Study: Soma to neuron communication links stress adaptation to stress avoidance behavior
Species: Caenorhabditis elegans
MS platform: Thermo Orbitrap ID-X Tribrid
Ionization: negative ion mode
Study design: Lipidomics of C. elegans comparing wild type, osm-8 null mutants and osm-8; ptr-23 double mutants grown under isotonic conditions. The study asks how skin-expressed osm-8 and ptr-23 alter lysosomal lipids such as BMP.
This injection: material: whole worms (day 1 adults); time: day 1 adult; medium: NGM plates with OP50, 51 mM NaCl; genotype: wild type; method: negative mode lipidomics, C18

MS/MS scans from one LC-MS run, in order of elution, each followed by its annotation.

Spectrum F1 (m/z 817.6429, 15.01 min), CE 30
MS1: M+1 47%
strong (>30%): 743.6073 [C42H84N2O6P- (C3H6O2 lost)]
medium (5-30%): 168.0429 [C4H11NO4P-] 744.6102
weak (<5%): 267.2332 295.2639 296.2660
Annotation: Lipid SM 38:1;O2 (C43H87N2O6P, [M+CH3COO]-); chains and positions are not fixed.

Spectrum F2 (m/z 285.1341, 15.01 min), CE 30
strong (>30%): 59.0139 [C2H3O2-] 87.0090 [C3H3O3-]
Annotation: Ion formula C14H21O6-; adduct and structure open.

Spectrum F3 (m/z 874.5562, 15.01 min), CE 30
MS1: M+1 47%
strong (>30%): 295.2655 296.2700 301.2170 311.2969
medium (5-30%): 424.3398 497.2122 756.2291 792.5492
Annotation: Not annotated.

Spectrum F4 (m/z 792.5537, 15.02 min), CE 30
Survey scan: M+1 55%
strong (>30%): 301.2171 [C20H29O2-] 311.2954 [C20H39O2-]
medium (5-30%): 140.0116 [C2H7NO4P-] 196.0379 [C5H11NO5P-] 257.2273 [C19H29-] 302.2209 508.3409 [C25H51NO7P-] 792.5542 [C45H79NO8P- (precursor)]
weak (<5%): 203.1805 312.2991
Annotation: Fragments are those of a phosphatidylethanolamine. Mass fits PE 20:0_20:5, C45H80NO8P, as [M-H]-. Co-elutes with F3, which gives this ion as a fragment: possibly formed in the source.

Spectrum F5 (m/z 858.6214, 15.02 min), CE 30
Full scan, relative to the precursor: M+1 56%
strong (>30%): 279.2330 [C18H31O2-] 281.2485 [C18H33O2-] 295.2639 [C19H35O2-] 784.5865 [C44H83NO8P- (C3H6O2 lost)]
medium (5-30%): 168.0433 [C4H11NO4P-] 282.2525 293.2505 297.2794 [C19H37O2-] 520.3415 [C26H51NO7P-] 785.5927
weak (<5%): 280.2372 281.2086 283.2649 309.2795
Annotation: PC 37:2, C45H86NO8P, [M+CH3COO]-; phosphatidylcholine by its class-specific fragments.

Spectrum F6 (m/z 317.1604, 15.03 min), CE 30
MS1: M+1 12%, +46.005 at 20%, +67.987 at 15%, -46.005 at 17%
strong (>30%): 59.0138 [C2H3O2-] 99.0454 [C5H7O2-] 317.1615 [C15H25O7- (precursor)]
medium (5-30%): 87.0087 [C3H3O3-] 97.0656 [C6H9O-] 257.1387 [C13H21O5- (C2H4O2 lost)]
Annotation: Ion formula probably C15H25O7-.

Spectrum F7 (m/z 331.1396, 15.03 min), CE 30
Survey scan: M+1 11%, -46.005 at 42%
strong (>30%): 59.0138 [C2H3O2-]
medium (5-30%): 87.0089 [C3H3O3-] 193.9618 267.2978 271.1197 283.8646 304.2190 321.2580
Annotation: Ion formula C15H23O8-; adduct and structure open.

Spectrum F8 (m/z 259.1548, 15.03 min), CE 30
strong (>30%): 59.0138 [C2H3O2-] 87.0087 [C3H3O3-] 259.1565 [C13H23O5- (precursor)]
medium (5-30%): 57.0346 [C3H5O-] 99.0451 [C5H7O2-] 113.0611 [C6H9O2-] 124.9572 132.8920 143.0718 [C7H11O3-]
Annotation: Ion formula C13H23O5-; adduct and structure open.

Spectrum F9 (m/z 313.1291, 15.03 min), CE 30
strong (>30%): 59.0136 [C2H3O2-] 91.0222
Annotation: Ion formula C15H21O7-; adduct and structure open. This ion alone may not settle the call.

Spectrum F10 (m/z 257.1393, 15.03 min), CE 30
strong (>30%): 87.0090 [C3H3O3-] 153.0923 [C9H13O2-] 257.1397 [C13H21O5- (precursor)]
medium (5-30%): 97.0659 [C6H9O-] 99.0449 [C5H7O2-] 125.0968 [C8H13O-] 203.1304
Annotation: Ion formula C13H21O5-; adduct and structure open.

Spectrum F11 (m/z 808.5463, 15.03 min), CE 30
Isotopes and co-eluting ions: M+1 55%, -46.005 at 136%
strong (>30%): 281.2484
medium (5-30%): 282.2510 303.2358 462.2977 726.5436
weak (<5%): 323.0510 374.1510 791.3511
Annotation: Not annotated.

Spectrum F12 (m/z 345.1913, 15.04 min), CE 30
strong (>30%): 57.0348 [C3H5O-] 59.0139 [C2H3O2-] 87.0087 [C3H3O3-]
medium (5-30%): 97.0662 [C6H9O-] 156.9827 170.9048 289.0485
Annotation: Ion formula C17H29O7-; adduct and structure open.

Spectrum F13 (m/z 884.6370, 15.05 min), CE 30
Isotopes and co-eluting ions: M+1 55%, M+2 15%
strong (>30%): 295.2642 [C19H35O2-] 307.2641 [C20H35O2-]
medium (5-30%): 308.2672 810.6011 [C46H85NO8P- (C3H6O2 lost)]
weak (<5%): 168.0435 [C4H11NO4P-] 224.0695 296.2660 305.2489 520.3445 811.6019
Annotation: [M+CH3COO]- of PC 19:1_20:2, C47H88NO8P (rule-based lipid annotation). Chain lengths come from the fragments; sn-positions and double-bond positions are open.

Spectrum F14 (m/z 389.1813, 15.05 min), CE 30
strong (>30%): 59.0138 [C2H3O2-]
medium (5-30%): 59.8979 87.0087 [C3H3O3-]
weak (<5%): 101.1050 177.9915
Annotation: Ion formula C18H29O9-; adduct and structure open.

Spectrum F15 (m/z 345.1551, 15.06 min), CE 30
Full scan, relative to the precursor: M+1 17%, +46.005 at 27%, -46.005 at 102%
strong (>30%): 59.0138 [C2H3O2-] 87.0085 [C3H3O3-] 345.1533 [C16H25O8- (precursor)]
medium (5-30%): 57.0345 [C3H5O-] 88.0489 97.0653 [C6H9O-] 99.0455 [C5H7O2-] 113.0613 [C6H9O2-] 133.8968 233.9419
Annotation: Ion formula C16H25O8-; adduct and structure open.

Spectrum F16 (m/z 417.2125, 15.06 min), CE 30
strong (>30%): 59.0139 [C2H3O2-]
medium (5-30%): 87.0092 [C3H3O3-] 252.9937 271.1041 [C9H19O9-] 297.9660
Annotation: Ion formula C20H33O9-; adduct and structure open.

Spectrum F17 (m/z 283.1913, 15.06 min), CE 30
strong (>30%): 83.0503 [C5H7O-] 99.0447 [C5H7O2-] 232.0365
Annotation: Ion formula C16H27O4-; adduct and structure open.
Candidates for C16H28O4 [M-H]-, with the chance of each: 13% CC1CCC(C(C)C)C(OC(=O)C(C)(C)CC(=O)O)C1; 87% not listed

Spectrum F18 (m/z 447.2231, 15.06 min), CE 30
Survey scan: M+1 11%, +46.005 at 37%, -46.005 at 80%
strong (>30%): 57.0345 [C3H5O-] 59.0138 [C2H3O2-] 87.0087 [C3H3O3-] 156.9770
Annotation: Ion formula C21H35O10-; adduct and structure open.

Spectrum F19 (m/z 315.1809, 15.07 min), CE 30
strong (>30%): 59.0138 [C2H3O2-] 315.1825 [C16H27O6- (precursor)]
medium (5-30%): 71.9661 87.0089 [C3H3O3-]
Annotation: Ion formula C16H27O6-; adduct and structure open.

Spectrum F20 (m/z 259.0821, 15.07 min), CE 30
strong (>30%): 59.0137 [C2H3O2-] 87.0087 [C3H3O3-]
medium (5-30%): 57.0348 [C3H5O-] 91.0554 [C7H7-] 143.0709 [C7H11O3-] 159.8011
Annotation: Ion formula C11H15O7-; adduct and structure open.

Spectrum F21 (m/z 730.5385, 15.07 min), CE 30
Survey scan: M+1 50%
strong (>30%): 269.2484 [C17H33O2-] 281.2485 [C18H33O2-]
medium (5-30%): 267.2328 [C17H31O2-] 282.2515 283.2639 [C18H35O2-] 295.2641 [C19H35O2-] 730.5385 [C40H77NO8P- (precursor)]
weak (<5%): 140.0117 [C2H7NO4P-] 196.0379 253.2169 255.2328 281.2780 466.2927
Annotation: Head-group and chain ions give phosphatidylethanolamine: PE 17:0_18:1, C40H78NO8P, [M-H]-.

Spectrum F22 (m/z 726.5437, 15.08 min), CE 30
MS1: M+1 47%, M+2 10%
strong (>30%): 281.2486 [C18H33O2-]
medium (5-30%): 282.2519 462.2990 [C23H45NO6P-] 726.5445 [C41H77NO7P- (precursor)]
weak (<5%): 277.2174 444.2885
Annotation: Lipid PE O-36:3 (C41H78NO7P, [M-H]-); chains and positions are not fixed.

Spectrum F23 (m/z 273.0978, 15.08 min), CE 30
strong (>30%): 59.0139 [C2H3O2-] 87.0088 [C3H3O3-] 169.0883 213.0771 [C10H13O5- (C2H4O2 lost)] 273.0991 [C12H17O7- (precursor)]
medium (5-30%): 127.0404 [C6H7O3-] 166.8038
Annotation: Ion formula C12H17O7-; adduct and structure open.

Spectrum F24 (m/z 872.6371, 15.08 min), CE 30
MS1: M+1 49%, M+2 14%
strong (>30%): 295.2641 [C19H35O2-] 296.2676
medium (5-30%): 799.6080 [C45H86NO8P-•]
weak (<5%): 168.0435 297.2702 520.3415 521.3484 798.6118 800.6112
Annotation: C48H91NO10P-; most likely C46H88NO8P as [M+CH3COO]-. No structure assigned. Likely class: Glycerophospholipids.

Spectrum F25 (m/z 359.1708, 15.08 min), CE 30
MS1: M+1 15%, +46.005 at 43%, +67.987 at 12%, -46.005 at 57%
strong (>30%): 59.0137 [C2H3O2-]
medium (5-30%): 59.8900 87.0092 [C3H3O3-] 97.0657 [C6H9O-]
Annotation: Ion formula C17H27O8-; adduct and structure open.

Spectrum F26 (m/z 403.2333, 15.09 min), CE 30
strong (>30%): 57.0346 [C3H5O-] 59.0137 [C2H3O2-] 97.0659 [C6H9O-]
medium (5-30%): 63.9332 291.2686
Annotation: Ion formula C20H35O8-; adduct and structure open.

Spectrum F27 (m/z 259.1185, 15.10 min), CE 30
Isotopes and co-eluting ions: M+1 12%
strong (>30%): 59.0138 [C2H3O2-] 87.0085 [C3H3O3-] 259.1196 [C12H19O6- (precursor)]
medium (5-30%): 57.0347 [C3H5O-] 99.0452 [C5H7O2-] 111.0814 [C7H11O-]
Annotation: Ion formula C12H19O6-; adduct and structure open.

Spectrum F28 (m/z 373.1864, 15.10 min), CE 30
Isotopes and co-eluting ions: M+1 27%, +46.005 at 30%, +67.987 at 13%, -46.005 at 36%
strong (>30%): 59.0139 [C2H3O2-]
medium (5-30%): 83.1013 87.0086 [C3H3O3-] 113.0612 [C6H9O2-] 119.0596 157.0501 [C7H9O4-]
Annotation: Ion formula C18H29O8-; adduct and structure open.

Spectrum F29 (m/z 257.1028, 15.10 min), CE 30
strong (>30%): 50.9823 87.0087 [C3H3O3-] 88.8839 99.0457 [C5H7O2-] 153.0922 [C9H13O2-] 197.0818 [C10H13O4- (C2H4O2 lost)] 213.1138 [C11H17O4- (CO2 lost)] 257.1066
Annotation: Ion formula C12H17O6-; adduct and structure open.

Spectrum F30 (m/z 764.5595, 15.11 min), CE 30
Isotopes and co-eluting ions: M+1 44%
strong (>30%): 303.2327 [C20H31O2-]
medium (5-30%): 259.2430 [C19H31-] 305.2495 [C20H33O2-] 478.3279 764.5635 [C44H79NO7P- (precursor)]
weak (<5%): 95.0311 100.9589 304.2411
Annotation: C44H79NO7P-; most likely C44H80NO7P as [M-H]-. No structure assigned. Likely class: Glycerophospholipids.

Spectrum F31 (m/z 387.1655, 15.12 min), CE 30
strong (>30%): 59.0139 [C2H3O2-]
medium (5-30%): 87.0089 [C3H3O3-] 113.0608 [C6H9O2-] 129.9505
Annotation: Ion formula C18H27O9-; adduct and structure open.

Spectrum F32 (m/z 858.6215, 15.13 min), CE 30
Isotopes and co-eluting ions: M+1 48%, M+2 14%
strong (>30%): 281.2485 [C18H33O2-] 295.2641 [C19H35O2-] 784.5856 [C44H83NO8P- (C3H6O2 lost)]
medium (5-30%): 168.0434 [C4H11NO4P-] 267.2326 [C17H31O2-] 309.2798 [C20H37O2-] 785.5897
weak (<5%): 224.0702 279.2326 282.2529 296.2698 297.2820 488.3177 520.3401 [C26H51NO7P-]
Annotation: Head-group and chain ions give phosphatidylcholine: PC 18:1_19:1, C45H86NO8P, [M+CH3COO]-.

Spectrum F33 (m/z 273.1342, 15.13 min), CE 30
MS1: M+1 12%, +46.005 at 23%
strong (>30%): 57.0346 [C3H5O-] 59.0138 [C2H3O2-] 87.0091 [C3H3O3-] 213.0777 [C10H13O5- (C3H8O lost)] 273.1355 [C13H21O6- (precursor)]
medium (5-30%): 66.0012 74.9862 89.1226 169.0882 185.0829
Annotation: Ion formula C13H21O6-; adduct and structure open.
